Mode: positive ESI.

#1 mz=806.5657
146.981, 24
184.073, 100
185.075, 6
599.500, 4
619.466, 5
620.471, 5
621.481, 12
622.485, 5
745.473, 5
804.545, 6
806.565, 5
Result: Likely formula C46H80NO8P ([M+H]+, ion C46H81NO8P+). Confidence 0.92. tR 11.4 min.

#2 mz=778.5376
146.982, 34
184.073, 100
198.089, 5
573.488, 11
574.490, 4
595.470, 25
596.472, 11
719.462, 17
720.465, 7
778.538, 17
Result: Lipid PC 36:6 (C44H76NO8P, [M+H]+); chains and positions are not fixed. Confidence 0.98. tR 11.9 min.

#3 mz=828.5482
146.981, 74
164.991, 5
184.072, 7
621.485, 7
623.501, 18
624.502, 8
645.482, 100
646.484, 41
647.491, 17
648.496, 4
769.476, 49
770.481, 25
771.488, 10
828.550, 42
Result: Composition C46H80NNaO8P+; not identified further. Confidence 0.98. tR 11.7 min.

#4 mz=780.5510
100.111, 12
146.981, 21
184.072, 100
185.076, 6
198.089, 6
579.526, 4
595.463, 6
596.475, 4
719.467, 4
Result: Likely formula C44H78NO8P ([M+H]+, ion C44H79NO8P+). Confidence 0.94. tR 11.0 min.

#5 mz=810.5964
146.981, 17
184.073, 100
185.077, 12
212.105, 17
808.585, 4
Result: Likely formula C46H84NO8P ([M+H]+, ion C46H85NO8P+). Likely class: Glycerophospholipids. Confidence 0.92. tR 11.5 min.

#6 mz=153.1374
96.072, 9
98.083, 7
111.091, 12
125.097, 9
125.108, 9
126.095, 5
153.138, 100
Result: Peaks explained: 125.108 C7H13N2+, 111.091 C6H11N2+. Composition C9H17N2+; not identified further. Confidence 0.92. tR 11.1 min.

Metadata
Source given for the study: animalia
Instrument: maXis
Preparation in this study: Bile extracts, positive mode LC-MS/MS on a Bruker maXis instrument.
Method: positive mode LC-MS/MS, maXis
Material: bile
Dataset: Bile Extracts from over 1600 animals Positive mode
